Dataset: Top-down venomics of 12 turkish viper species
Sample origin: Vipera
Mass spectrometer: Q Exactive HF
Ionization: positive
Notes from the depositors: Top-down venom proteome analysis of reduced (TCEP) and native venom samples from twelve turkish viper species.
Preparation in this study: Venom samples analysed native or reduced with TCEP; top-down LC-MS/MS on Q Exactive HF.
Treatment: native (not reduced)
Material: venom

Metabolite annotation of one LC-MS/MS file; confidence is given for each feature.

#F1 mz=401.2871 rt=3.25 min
+++ [over 20%]: 86.097 [C5H12N+] 175.119 [C6H15N4O2+] 199.181 [C11H23N2O+] 401.287 [precursor] | ++ [5 to 20%]: 60.056 70.066 [C4H8N+] 74.097 [C4H12N+] 116.071 [C5H10NO2+] 156.113 [C7H14N3O+] 158.092 [C6H12N3O2+] 176.122 227.175 [C12H23N2O2+] 271.176 [C12H23N4O3+] 366.250 [C18H32N5O3+ loss of H2O + NH3] | + [up to 5%]: 112.087 [C5H10N3+] 384.260 [C18H34N5O4+ loss of NH3]
[M+H]+ of C18H36N6O4: isoleucylleucylarginine, CCC(C)C(N)C(=O)NC(CC(C)C)C(=O)NC(CCCN=C(N)N)C(=O)O, or an isomer much like it. Class: Polypeptides. Estimated probability 0.96.
Chance of each structure for C18H36N6O4 [M+H]+: leucylleucylarginine, CC(C)CC(N)C(=O)NC(CC(C)C)C(=O)NC(CCCN=C(N)N)C(=O)O 0.30 | isoleucylleucylarginine, CCC(C)C(N)C(=O)NC(CC(C)C)C(=O)NC(CCCN=C(N)N)C(=O)O 0.04 | leucylisoleucylarginine, CCC(C)C(NC(=O)C(N)CC(C)C)C(=O)NC(CCCN=C(N)N)C(=O)O 0.03 | none of these 0.63

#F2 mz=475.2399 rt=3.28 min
+++ [over 20%]: 72.081 [C4H10N+] 86.097 [C5H12N+] 134.045 [C4H8NO4+] 185.165 [C10H21N2O+] 213.160 [C11H21N2O2+] 245.077 [C9H13N2O6+] | ++ [5 to 20%]: 84.045 [C4H6NO+] 87.100 102.055 [C4H8NO2+] 186.168 201.123 [C9H17N2O3+] 227.066 [C9H11N2O5+] 229.118 [C10H17N2O4+] 246.080 263.087 [C9H15N2O7+]
Ion C20H35N4O9+, likely [M+H]+ of C20H34N4O9; structure open. Estimated probability 0.99.

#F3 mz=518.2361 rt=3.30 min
+++ [over 20%]: 70.066 [C4H8N+] 110.072 [C5H8N3+] 213.123 [C10H17N2O3+] 306.120 [C13H16N5O4+] | ++ [5 to 20%]: 116.071 [C5H10NO2+] 214.127 262.130 278.125 421.183 [C18H25N6O6+ loss of C5H7NO] 518.236 [precursor] | + [up to 5%]: 307.123
Ion C23H32N7O7+, likely [M+H]+ of C23H31N7O7; structure open. Class: Polypeptides. Estimated probability 0.98.
Chance of each structure for C23H31N7O7 [M+H]+: O=C1CCC(C(=O)NCC(=O)NC(Cc2cnc[nH]2)C(=O)N2CCCC2C(=O)N2CCCC2C(=O)O)N1 (in silico) 0.14 | none of these 0.86

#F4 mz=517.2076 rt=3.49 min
+++ [over 20%]: 110.072 [C5H8N3+] 285.119 | ++ [5 to 20%]: 138.066 [C6H8N3O+] 156.077 [C6H10N3O2+] 160.079 [C7H14NOS+] 195.088 239.114 249.098 267.109 334.133 352.144 370.154 386.167 | + [up to 5%]: 104.053 [C4H10NS+] 221.103 286.123 326.128 517.208 [precursor]
Ion C20H33N6O8S+, likely [M+H]+ of C20H32N6O8S; structure open. Estimated probability 1.00.
Chance of each structure for C20H32N6O8S [M+H]+: CSCCC(N)C(=O)NC(C(=O)NC(Cc1cnc[nH]1)C(=O)NC(CCC(=O)O)C(=O)O)C(C)O (in silico) 0.10 | none of these 0.90

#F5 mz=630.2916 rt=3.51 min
+++ [over 20%]: 110.072 [C5H8N3+] 217.137 [C10H21N2OS+] 239.114 285.119 386.167 | ++ [5 to 20%]: 86.097 [C5H12N+] 138.066 [C6H8N3O+] 156.077 [C6H10N3O2+] 167.093 169.134 [C9H17N2O+] 178.134 [C10H16N3+] 195.088 211.119 221.103 222.087 [C10H12N3O3+] 245.132 [C11H21N2O2S+] 267.109 630.291 [precursor]
Ion C26H44N7O9S+, likely [M+H]+ of C26H43N7O9S; structure open. Class: Polypeptides. Estimated probability 1.00.

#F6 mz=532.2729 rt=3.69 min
+++ [over 20%]: 251.114 269.124 286.151 419.188 [C15H27N6O8+] 532.273 [precursor] | ++ [5 to 20%]: 70.066 [C4H8N+] 84.045 [C4H6NO+] 86.097 [C5H12N+] 115.087 [C5H11N2O+] 209.092 [C10H13N2O3+] 247.129 [C10H19N2O5+] 290.146 [C10H20N5O5+] 304.162 [C11H22N5O5+] 366.141 [C12H22N4O9+•] 386.203 [C16H28N5O6+] 401.178 [C15H25N6O7+] 403.230 [C16H31N6O6+] 514.262 [C21H36N7O8+ loss of H2O]
Best formula C21H37N7O9 as [M+H]+; not identified further.

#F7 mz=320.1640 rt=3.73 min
+++ [over 20%]: 72.081 [C4H10N+] 104.053 [C4H10NS+] 158.100 [C8H16NS+] 203.121 [C9H19N2OS+] | ++ [5 to 20%]: 56.050 [C3H6N+] 86.097 [C5H12N+] 169.134 [C9H17N2O+] 189.123 [C8H17N2O3+] 204.125 217.137 [C10H21N2OS+] 231.116 [C10H19N2O2S+ loss of C3H7NO2]
Ion C13H26N3O4S+, likely [M+H]+ of C13H25N3O4S; structure open. Estimated probability 0.98.
Chance of each structure for C13H25N3O4S [M+H]+: Met-Val-Ala, CSCCC(N)C(=O)NC(C(=O)NC(C)C(=O)O)C(C)C 0.43 | none of these 0.57

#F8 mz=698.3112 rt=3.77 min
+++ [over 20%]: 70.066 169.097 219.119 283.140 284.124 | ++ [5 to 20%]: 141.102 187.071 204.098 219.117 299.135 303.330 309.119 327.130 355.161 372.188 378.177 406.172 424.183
Not annotated.

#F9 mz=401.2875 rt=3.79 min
+++ [over 20%]: 74.097 [C4H12N+] 86.097 [C5H12N+] 175.119 [C6H15N4O2+] 199.181 [C11H23N2O+] 401.287 [precursor] | ++ [5 to 20%]: 60.056 70.066 [C4H8N+] 72.081 [C4H10N+] 112.087 [C5H10N3+] 116.071 [C5H10NO2+] 156.113 [C7H14N3O+] 158.093 [C6H12N3O2+] 218.847 227.175 [C12H23N2O2+] 269.124 271.176 [C12H23N4O3+] 329.193 [C13H25N6O4+ loss of C5H12] 366.250 [C18H32N5O3+ loss of H2O + NH3]
[M+H]+ of C18H36N6O4: isoleucylleucylarginine, CCC(C)C(N)C(=O)NC(CC(C)C)C(=O)NC(CCCN=C(N)N)C(=O)O, or an isomer much like it. Estimated probability 0.94.
Chance of each structure for C18H36N6O4 [M+H]+: leucylleucylarginine, CC(C)CC(N)C(=O)NC(CC(C)C)C(=O)NC(CCCN=C(N)N)C(=O)O 0.30 | isoleucylleucylarginine, CCC(C)C(N)C(=O)NC(CC(C)C)C(=O)NC(CCCN=C(N)N)C(=O)O 0.04 | leucylisoleucylarginine, CCC(C)C(NC(=O)C(N)CC(C)C)C(=O)NC(CCCN=C(N)N)C(=O)O 0.03 | none of these 0.63

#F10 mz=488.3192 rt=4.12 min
+++ [over 20%]: 86.097 [C5H12N+] 175.119 [C6H15N4O2+] 199.181 [C11H23N2O+] 245.125 [C9H17N4O4+] 488.319 [precursor] | ++ [5 to 20%]: 70.066 [C4H8N+] 112.087 [C5H10N3+] 116.071 [C5H10NO2+] 130.061 158.093 [C6H12N3O2+] 227.176 [C12H23N2O2+] 262.151 [C9H20N5O4+] 358.208 [C15H28N5O5+] 470.309 | + [up to 5%]: 115.087 [C5H11N2O+] 202.119 [C8H16N3O3+] 244.093 471.293 [C21H39N6O6+ loss of NH3]
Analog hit: leucylleucylarginine | CC(C)CC(N)C(=O)NC(CC(C)C)C(=O)NC(CCCN=C(N)N)C(=O)O | [M+H]+ | delta +87.0320 | +C3H5NO2. That gives C21H41N7O6 ([M+H]+). Treat the relationship as a lead only.

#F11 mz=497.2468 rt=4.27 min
+++ [over 20%]: 167.093 178.061 [C8H8N3O2+] 195.088 309.131 [C12H17N6O4+] | ++ [5 to 20%]: 110.072 [C5H8N3+] 122.072 [C6H8N3+] 150.066 [C7H8N3O+] 177.077 194.104 196.091 200.139 [C9H18N3O2+] 228.134 [C10H18N3O3+] 291.120 292.104 | + [up to 5%]: 462.210 [C20H28N7O6+ loss of H2O + NH3]
Ion C20H33N8O7+, likely [M+H]+ of C20H32N8O7; structure open. Class: Polypeptides. Estimated probability 0.99.

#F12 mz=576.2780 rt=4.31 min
+++ [over 20%]: 110.072 [C5H8N3+] 294.156 | ++ [5 to 20%]: 70.066 [C4H8N+] 138.066 [C6H8N3O+] 195.088 216.925 273.135 276.146 301.130 429.225 | + [up to 5%]: 136.076 [C8H10NO+] 167.093 250.166 295.160 420.188 [C19H26N5O6+] 457.220 [C22H29N6O5+]
Ion C26H38N7O8+, likely [M+H]+ of C26H37N7O8; structure open. Estimated probability 1.00.
Chance of each structure for C26H37N7O8 [M+H]+: CC(C)C(N)C(=O)NCC(=O)NC(Cc1cnc[nH]1)C(=O)NC(Cc1ccc(O)cc1)C(=O)NC(C(=O)O)C(C)O (in silico) 0.10 | none of these 0.90

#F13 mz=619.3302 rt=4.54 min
+++ [over 20%]: 72.081 [C4H10N+] 86.097 [C5H12N+] 148.061 [C5H10NO4+] 173.092 [C7H13N2O3+] 185.165 [C10H21N2O+] 189.087 [C7H13N2O4+] 213.160 [C11H21N2O2+] 217.082 [C8H13N2O5+] 235.093 [C8H15N2O6+] 284.197 [C14H26N3O3+] | ++ [5 to 20%]: 145.097 [C6H13N2O2+] 155.082 [C7H11N2O2+] 161.092 [C6H13N2O3+] 171.077 [C7H11N2O3+] 186.168 242.114 [C10H16N3O4+] 336.140 389.167 [C15H25N4O8+]
Ion C26H47N6O11+, likely [M+H]+ of C26H46N6O11; structure open. Estimated probability 0.99.

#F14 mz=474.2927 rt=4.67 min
+++ [over 20%]: 72.081 [C4H10N+] 86.097 [C5H12N+] 120.066 [C4H10NO3+] 143.082 [C6H11N2O2+] 173.092 [C7H13N2O3+] 185.165 [C10H21N2O+] 213.160 [C11H21N2O2+] 244.129 [C10H18N3O4+] 284.197 [C14H26N3O3+] | ++ [5 to 20%]: 115.087 [C5H11N2O+] 171.113 [C8H15N2O2+] 186.168 191.103 [C7H15N2O4+] 214.163 | + [up to 5%]: 201.087 [C8H13N2O4+] 239.175 [C13H23N2O2+]
Ion C21H40N5O7+, likely [M+H]+ of C21H39N5O7; structure open. Estimated probability 1.00.

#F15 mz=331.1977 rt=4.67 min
+++ [over 20%]: 89.071 [C3H9N2O+] 166.050 [C8H8NO3+] 183.077 [C8H11N2O3+] 200.103 [C8H14N3O3+] | ++ [5 to 20%]: 72.081 [C4H10N+] 86.097 [C5H12N+] 104.053 172.108 [C7H14N3O2+] 197.129 [C10H17N2O2+] 219.125 [C11H15N4O+] 242.150 [C11H20N3O3+ loss of C3H7NO2] 243.134 [C11H19N2O4+ loss of C3H8N2O] | + [up to 5%]: 84.045 [C4H6NO+]
Ion C14H27N4O5+, likely [M+H]+ of C14H26N4O5; structure open. Estimated probability 0.95.

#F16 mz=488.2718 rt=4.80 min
+++ [over 20%]: 86.097 [C5H12N+] 101.071 [C4H9N2O+] 134.045 [C4H8NO4+] 199.181 [C11H23N2O+] 244.093 [C9H14N3O5+] 245.077 [C9H13N2O6+] 262.104 [C9H16N3O6+] | ++ [5 to 20%]: 84.045 [C4H6NO+] 129.102 [C6H13N2O+] 227.066 [C9H11N2O5+] 227.176 [C12H23N2O2+] 242.150 [C11H20N3O3+] | + [up to 5%]: 83.061 [C4H7N2+]
Composition C21H38N5O8+; not identified further. Estimated probability 0.99.

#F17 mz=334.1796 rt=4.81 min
+++ [over 20%]: 86.097 [C5H12N+] 104.053 [C4H10NS+] 159.092 [C10H11N2+] 169.134 [C9H17N2O+] 217.137 [C10H21N2OS+] 221.096 [C8H17N2O3S+] | ++ [5 to 20%]: 56.050 [C3H6N+] 72.081 [C4H10N+] 84.045 [C4H6NO+] 84.081 [C5H10N+] 129.102 [C6H13N2O+] 130.065 [C9H8N+] 132.081 [C9H10N+] 144.081 [C10H10N+] 170.060 170.137 218.141 317.113
Ion C14H28N3O4S+, likely [M+H]+ of C14H27N3O4S; structure open. Estimated probability 0.95.
Chance of each structure for C14H27N3O4S [M+H]+: Leu-Met-Ala, CSCCC(NC(=O)C(N)CC(C)C)C(=O)NC(C)C(=O)O 0.10 | none of these 0.90

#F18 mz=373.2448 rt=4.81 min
+++ [over 20%]: 72.081 [C4H10N+] 86.097 [C5H12N+] 161.092 [C6H13N2O3+] 185.165 [C10H21N2O+] 213.160 [C11H21N2O2+] | ++ [5 to 20%]: 91.058 129.102 [C6H13N2O+] 171.113 [C8H15N2O2+] 186.124 [C8H16N3O2+] 186.168 | + [up to 5%]: 187.108 [C8H15N2O3+]
Ion C17H33N4O5+, likely [M+H]+ of C17H32N4O5; structure open. Estimated probability 0.98.
Chance of each structure for C17H32N4O5 [M+H]+: CCC(C)C(NC(=O)C(N)C(C)C)C(=O)NC(C)C(=O)NC(C)C(=O)O (in silico) 0.15 | none of these 0.85

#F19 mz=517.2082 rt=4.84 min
+++ [over 20%]: 110.072 [C5H8N3+] 285.119 [C11H17N4O5+] | ++ [5 to 20%]: 138.066 [C6H8N3O+] 156.077 [C6H10N3O2+] 160.079 [C7H14NOS+] 219.174 [C15H23O+] 219.176 219.179 [C12H27OS+] 219.181 239.114 249.098 267.109 352.144 386.167 | + [up to 5%]: 195.088 286.123 303.330 370.155
Ion C20H33N6O8S+, likely [M+H]+ of C20H32N6O8S; structure open. Estimated probability 0.98.
Chance of each structure for C20H32N6O8S [M+H]+: CSCCC(N)C(=O)NC(C(=O)NC(Cc1cnc[nH]1)C(=O)NC(CCC(=O)O)C(=O)O)C(C)O (in silico) 0.10 | none of these 0.90

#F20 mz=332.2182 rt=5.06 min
+++ [over 20%]: 86.097 [C5H12N+] 199.181 [C11H23N2O+] | ++ [5 to 20%]: 72.081 [C4H10N+] | + [up to 5%]: 87.100 187.108 [C8H15N2O3+] 201.123 [C9H17N2O3+] 219.134 [C9H19N2O4+] 227.175 [C12H23N2O2+]
Ion C15H30N3O5+, likely [M+H]+ of C15H29N3O5; structure open. Class: Polypeptides. Estimated probability 0.98.

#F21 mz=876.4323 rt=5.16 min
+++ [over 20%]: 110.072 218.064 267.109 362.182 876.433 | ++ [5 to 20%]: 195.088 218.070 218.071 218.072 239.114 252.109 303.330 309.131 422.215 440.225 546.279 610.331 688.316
Unknown.

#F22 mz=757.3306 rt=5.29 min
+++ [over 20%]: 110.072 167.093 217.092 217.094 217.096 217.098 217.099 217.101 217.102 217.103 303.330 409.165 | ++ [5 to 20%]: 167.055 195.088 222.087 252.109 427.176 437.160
No annotation.

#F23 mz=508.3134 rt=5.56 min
+++ [over 20%]: 84.081 [C5H10N+] 86.097 [C5H12N+] 120.081 [C8H10N+] 129.102 [C6H13N2O+] 136.076 [C8H10NO+] 147.113 [C6H15N2O2+] 233.165 [C14H21N2O+] 248.161 [C10H22N3O4+] | ++ [5 to 20%]: 70.066 [C4H8N+] 84.045 [C4H6NO+] 110.072 [C5H8N3+] 217.823 217.825 217.830 217.831 230.150 [C10H20N3O3+] 261.160 [C15H21N2O2+] 508.313 [precursor]
Ion C25H42N5O6+, likely [M+H]+ of C25H41N5O6; structure open. Estimated probability 0.94.
Chance of each structure for C25H41N5O6 [M+H]+: CC(C)CC(N)C(=O)NC(Cc1ccccc1)C(=O)NC(C(=O)NC(CCCCN)C(=O)O)C(C)O (in silico) 0.10 | none of these 0.90

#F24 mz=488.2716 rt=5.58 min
+++ [over 20%]: 86.097 [C5H12N+] 199.181 [C11H23N2O+] 245.077 [C9H13N2O6+] 262.103 [C9H16N3O6+] | ++ [5 to 20%]: 87.056 [C3H7N2O+] 148.061 [C5H10NO4+] 185.056 [C7H9N2O4+] 203.066 [C7H11N2O5+] 227.175 [C12H23N2O2+] 228.050 [C9H10NO6+] 228.134 [C10H18N3O3+] | + [up to 5%]: 226.082 [C9H12N3O4+]
Composition C21H38N5O8+; not identified further. Estimated probability 0.95.

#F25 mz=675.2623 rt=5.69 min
+++ [over 20%]: 136.076 [C8H10NO+] 182.081 [C9H12NO3+] 278.114 | ++ [5 to 20%]: 199.071 [C8H11N2O4+] 226.082 [C9H12N3O4+] 233.092 [C12H13N2O3+] 244.093 [C9H14N3O5+] 261.087 [C13H13N2O4+] 269.113 390.129 407.156 | + [up to 5%]: 102.055 [C4H8NO2+] 137.079 216.098 [C8H14N3O4+] 250.119 [C12H16N3O3+]
Ion C30H39N6O12+, likely [M+H]+ of C30H38N6O12; structure open. Estimated probability 1.00.
Chance of each structure for C30H38N6O12 [M+H]+: NC(=O)CC(NC(=O)C(N)Cc1ccc(O)cc1)C(=O)NC(CCC(=O)O)C(=O)NC(CO)C(=O)NC(Cc1ccc(O)cc1)C(=O)O (in silico) 0.10 | none of these 0.90

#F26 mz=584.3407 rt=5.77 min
+++ [over 20%]: 86.097 [C5H12N+] 87.056 [C3H7N2O+] 132.077 [C4H10N3O2+] 199.181 [C11H23N2O+] 226.082 [C9H12N3O4+] 227.175 [C12H23N2O2+] 243.109 | ++ [5 to 20%]: 70.066 [C4H8N+] 110.072 [C5H8N3+] 219.070 219.074 [C6H11N4O5+] 219.075 226.119 [C10H16N3O3+] 227.103 [C10H15N2O4+] 228.134 [C10H18N3O3+] 323.135 341.218 356.193 [C15H26N5O5+]
Ion C26H46N7O8+, likely [M+H]+ of C26H45N7O8; structure open. Estimated probability 0.98.

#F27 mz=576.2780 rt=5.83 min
+++ [over 20%]: 110.072 [C5H8N3+] 294.156 | ++ [5 to 20%]: 136.076 [C8H10NO+] 138.066 [C6H8N3O+] 195.088 273.135 276.146 301.130 420.188 [C19H26N5O6+] 429.225 457.219 [C22H29N6O5+] | + [up to 5%]: 72.081 [C4H10N+] 266.161 295.159
Ion C26H38N7O8+, likely [M+H]+ of C26H37N7O8; structure open. Estimated probability 1.00.
Chance of each structure for C26H37N7O8 [M+H]+: CC(C)C(N)C(=O)NCC(=O)NC(Cc1cnc[nH]1)C(=O)NC(Cc1ccc(O)cc1)C(=O)NC(C(=O)O)C(C)O (in silico) 0.10 | none of these 0.90

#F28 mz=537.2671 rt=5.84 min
+++ [over 20%]: 86.097 [C5H12N+] 136.076 [C8H10NO+] 147.077 [C5H11N2O3+] 200.139 [C9H18N3O2+] 228.134 [C10H18N3O3+] 310.140 | ++ [5 to 20%]: 130.050 [C5H8NO3+] 137.079 155.118 [C8H15N2O+] 183.113 [C9H15N2O2+] 201.143 259.144 [C15H19N2O2+] 276.087 [C14H14NO5+] 293.113 332.160 391.198 [C19H27N4O5+] | + [up to 5%]: 141.102 [C7H13N2O+] 311.143
Ion C24H37N6O8+, likely [M+H]+ of C24H36N6O8; structure open. Estimated probability 1.00.

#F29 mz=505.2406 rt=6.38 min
+++ [over 20%]: 70.066 [C4H8N+] 204.098 [C7H14N3O4+] 212.103 [C9H14N3O3+] 301.151 [C12H21N4O5+] | ++ [5 to 20%]: 87.056 [C3H7N2O+] 120.081 [C8H10N+] 127.087 [C6H11N2O+] 155.082 [C7H11N2O2+] 167.082 [C8H11N2O2+] 184.108 [C8H14N3O2+] 187.071 [C7H11N2O4+] 213.087 [C9H13N2O4+] 230.114 [C9H16N3O4+] 270.108 284.124 313.151 [C13H21N4O5+] 341.146 [C14H21N4O6+] 358.172 [C14H24N5O6+]
Ion C23H33N6O7+, likely [M+H]+ of C23H32N6O7; structure open. Estimated probability 1.00.
Chance of each structure for C23H32N6O7 [M+H]+: CC(NC(=O)C(CC(N)=O)NC(=O)C1CCCN1C(=O)CNC(=O)C(N)Cc1ccccc1)C(=O)O (in silico) 0.12 | none of these 0.88
